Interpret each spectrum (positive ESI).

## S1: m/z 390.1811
106.0648[8.5] = C7H8N+
108.0806[30.2] = C7H10N+
132.0443[100.0] = C8H6NO+
150.0548[4.3] = C8H8NO2+
164.0706[25.9] = C9H10NO2+
225.1022[17.0] = C14H13N2O+
239.1176[8.2] = C15H15N2O+
358.1549[34.2] = C22H20N3O2+
Interpretation: C23H24N3O3+; most likely C23H23N3O3 as [M+H]+. No structure assigned. Elutes at 17.0 min.

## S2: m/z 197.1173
93.0691[6.8] = C7H9+
107.0855[16.1] = C8H11+
133.1009[20.4] = C10H13+
135.1166[39.8] = C10H15+
141.0544[25.2]
151.1103[9.2]
155.0845[6.8]
161.0961[22.6] = C11H13O+
179.1063[100.0] = C11H15O2+
197.1160[83.9] = C11H17O3+ precursor
Interpretation: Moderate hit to Loliolide, CC1(C)CC(O)CC2(C)OC(=O)C=C12; C11H16O3 as [M+H]+. The formula is firmer than the structure. Elutes at 17.1 min.

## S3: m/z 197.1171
89.0498[6.8]
107.0854[24.7] = C8H11+
123.0438[8.1] = C7H7O2+
133.1011[24.3] = C10H13+
135.1165[42.0] = C10H15+
141.0547[16.1]
151.1115[11.2] = C10H15O+
161.0959[23.2] = C11H13O+
179.1064[100.0] = C11H15O2+
197.1170[78.3] = C11H17O3+ precursor
Interpretation: C11H16O3, [M+H]+: Loliolide or an isomer (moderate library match). CC1(C)CC(O)CC2(C)OC(=O)C=C12. Elutes at 17.1 min.

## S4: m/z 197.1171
105.0334[10.0]
107.0854[21.4] = C8H11+
119.0493[9.1] = C8H7O+
133.1011[22.1] = C10H13+
135.1167[51.4] = C10H15+
151.0755[8.5] = C9H11O2+
161.0957[23.5] = C11H13O+
169.1012[10.8]
179.1065[100.0] = C11H15O2+
197.1173[80.9] = C11H17O3+ precursor
Interpretation: Putatively Loliolide (C11H16O3, [M+H]+): CC1(C)CC(O)CC2(C)OC(=O)C=C12. Elutes at 17.2 min.

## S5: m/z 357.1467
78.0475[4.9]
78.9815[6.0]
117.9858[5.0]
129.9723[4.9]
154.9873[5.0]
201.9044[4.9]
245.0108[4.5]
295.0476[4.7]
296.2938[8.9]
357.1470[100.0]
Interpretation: Not annotated. Elutes at 17.3 min.

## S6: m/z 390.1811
106.0648[29.6] = C7H8N+
108.0804[30.7] = C7H10N+
132.0441[27.6] = C8H6NO+
164.0703[100.0] = C9H10NO2+
Interpretation: Composition C23H24N3O3+; not identified further. Elutes at 17.3 min.

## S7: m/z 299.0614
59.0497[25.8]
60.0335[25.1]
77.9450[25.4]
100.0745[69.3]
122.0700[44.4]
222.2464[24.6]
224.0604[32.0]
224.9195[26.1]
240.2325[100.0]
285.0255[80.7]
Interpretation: Not annotated. Elutes at 17.4 min.

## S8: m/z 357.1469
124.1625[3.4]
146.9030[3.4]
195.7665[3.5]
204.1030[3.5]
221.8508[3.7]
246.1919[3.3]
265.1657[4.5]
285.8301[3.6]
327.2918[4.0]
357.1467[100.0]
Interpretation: No annotation. Elutes at 17.5 min.

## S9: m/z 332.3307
58.0648[2.4] = C3H8N+
91.0539[27.5] = C7H7+
240.2683[41.8] = C16H34N+
332.3308[100.0] = C23H42N+ precursor
Interpretation: Benzyl-dimethyl-tetradecylammonium, CCCCCCCCCCCCCC[N+](C)(C)Cc1ccccc1 or a close isomer (C23H42N, [M]+). Elutes at 17.5 min.
Possible structures for C23H42N [M]+ (probability): Benzyl-dimethyl-tetradecylammonium, CCCCCCCCCCCCCC[N+](C)(C)Cc1ccccc1: 94%; none of these: 6%

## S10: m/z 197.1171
93.0686[8.9]
107.0854[23.4] = C8H11+
133.1009[34.3] = C10H13+
135.1166[40.3] = C10H15+
137.0584[8.1]
138.0647[7.8]
151.1101[9.9]
161.0954[28.7] = C11H13O+
179.1064[100.0] = C11H15O2+
197.1154[71.4] = C11H17O3+ precursor
Interpretation: Loliolide, C11H16O3, [M+H]+, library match (level 2). SMILES CC1(C)CC(O)CC2(C)OC(=O)C=C12. Elutes at 17.6 min.

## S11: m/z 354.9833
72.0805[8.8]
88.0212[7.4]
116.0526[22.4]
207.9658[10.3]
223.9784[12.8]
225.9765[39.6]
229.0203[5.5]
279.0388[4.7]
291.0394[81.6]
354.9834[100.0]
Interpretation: No annotation. Elutes at 17.7 min.

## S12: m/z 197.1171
107.0854[20.6] = C8H11+
133.1008[23.7] = C10H13+
135.1170[44.2] = C10H15+
138.0652[5.2]
151.0750[7.7] = C9H11O2+
161.0957[25.8] = C11H13O+
169.0998[8.7]
179.1064[100.0] = C11H15O2+
179.1854[5.3]
197.1161[68.3] = C11H17O3+ precursor
Interpretation: C11H16O3, [M+H]+: Loliolide or an isomer (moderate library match). CC1(C)CC(O)CC2(C)OC(=O)C=C12. Elutes at 17.7 min.

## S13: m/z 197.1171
91.1195[5.5]
107.0854[21.7] = C8H11+
133.1009[26.8] = C10H13+
135.1165[43.0] = C10H15+
137.0953[9.5] = C9H13O+
161.0955[22.4] = C11H13O+
169.1000[9.7]
179.0860[5.6]
179.1063[100.0] = C11H15O2+
197.1157[75.2] = C11H17O3+ precursor
Interpretation: Formula C11H16O3, ion [M+H]+. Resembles Loliolide (CC1(C)CC(O)CC2(C)OC(=O)C=C12) but not peak for peak; possibly an isomer. Elutes at 17.7 min.

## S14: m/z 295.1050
93.0570[4.8]
106.0649[9.3] = C7H8N+
108.0805[66.5] = C7H10N+
134.0598[10.2] = C8H8NO+
152.0703[4.8]
162.0523[100.0] = C7H7F3N+
295.1051[56.2] = C15H14F3N2O+ precursor
Interpretation: C15H14F3N2O+; most likely C15H13F3N2O as [M+H]+. No structure assigned. Elutes at 17.8 min.
Possible structures for C15H13F3N2O [M+H]+ (probability): 1-(4-methylphenyl)-3-[3-(trifluoromethyl)phenyl]urea, Cc1ccc(NC(=O)Nc2cccc(C(F)(F)F)c2)cc1: 48%; 1-(2-methylphenyl)-3-[3-(trifluoromethyl)phenyl]urea, Cc1ccccc1NC(=O)Nc1cccc(C(F)(F)F)c1: 9%; none of these: 43%

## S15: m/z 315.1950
147.0800[4.7] = C10H11O+
187.1113[100.0] = C13H15O+
199.1111[10.2] = C14H15O+
213.1268[5.2] = C15H17O+
227.1431[10.0] = C16H19O+
269.1895[11.4] = C19H25O+
297.3328[6.1]
315.1978[30.3] = C20H27O3+ precursor
Interpretation: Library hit: 1,4a-dimethyl-9-oxo-7-propan-2-yl-3,4,10,10a-tetrahydro-2H-phenanthrene-1-carboxylic acid; C20H26O3; [M+H]+; CC(C)c1ccc2c(c1)C(=O)CC1C(C)(C(=O)O)CCCC21C. Elutes at 18.0 min.

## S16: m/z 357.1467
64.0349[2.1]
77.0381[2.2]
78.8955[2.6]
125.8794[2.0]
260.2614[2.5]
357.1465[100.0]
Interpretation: Not annotated. Elutes at 18.3 min.

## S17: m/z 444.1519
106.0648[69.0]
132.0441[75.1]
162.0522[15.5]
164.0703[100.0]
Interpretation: No confident match or formula. Elutes at 18.3 min.

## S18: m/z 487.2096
354.1568[32.6] = C21H21N3NaO+
380.1360[64.7] = C22H19N3NaO2+
487.2093[100.0] = C29H28N4NaO2+ precursor
Interpretation: C29H28N4NaO2+; most likely C29H28N4O2 as [M+Na]+. No structure assigned. Another ion of the same compound would help confirm this. Elutes at 18.5 min.

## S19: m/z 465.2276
106.0648[100.0] = C7H8N+
108.0804[28.0] = C7H10N+
132.0442[38.4] = C8H6NO+
225.1019[13.1] = C14H13N2O+
239.1177[18.2] = C15H15N2O+
358.1544[17.6] = C22H20N3O2+
Interpretation: C29H29N4O2+; most likely C29H28N4O2 as [M+H]+. No structure assigned. Elutes at 18.5 min.
Possible structures for C29H28N4O2 [M+H]+ (probability): Cc1ccc(NC(=O)Nc2ccc(Cc3ccc(NC(=O)Nc4ccc(C)cc4)cc3)cc2)cc1: 30%; Cc1cccc(NC(=O)Nc2ccc(Cc3ccc(NC(=O)Nc4cccc(C)c4)cc3)cc2)c1: 22%; Cc1ccccc1NC(=O)Nc1ccc(Cc2ccc(NC(=O)Nc3ccccc3C)cc2)cc1: 7%; none of these: 41%

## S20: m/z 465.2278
93.0569[6.0]
106.0647[100.0] = C7H8N+
108.0803[90.6] = C7H10N+
132.0440[84.8] = C8H6NO+
225.1018[17.2] = C14H13N2O+
332.1750[7.6] = C21H22N3O+
358.1542[46.3] = C22H20N3O2+
Interpretation: C29H29N4O2+; most likely C29H28N4O2 as [M+H]+. No structure assigned. Elutes at 18.7 min.
Possible structures for C29H28N4O2 [M+H]+ (probability): Cc1ccc(NC(=O)Nc2ccc(Cc3ccc(NC(=O)Nc4ccc(C)cc4)cc3)cc2)cc1: 30%; Cc1cccc(NC(=O)Nc2ccc(Cc3ccc(NC(=O)Nc4cccc(C)c4)cc3)cc2)c1: 22%; Cc1ccccc1NC(=O)Nc1ccc(Cc2ccc(NC(=O)Nc3ccccc3C)cc2)cc1: 7%; none of these: 41%

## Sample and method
Source given for the study: environmental samples
Instrument: Q Exactive
Preparation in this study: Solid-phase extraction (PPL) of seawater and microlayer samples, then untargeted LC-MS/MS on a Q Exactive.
Sample metadata: extract: solid-phase extraction (PPL); setting: seaspray mesocosm; material: filter
Study: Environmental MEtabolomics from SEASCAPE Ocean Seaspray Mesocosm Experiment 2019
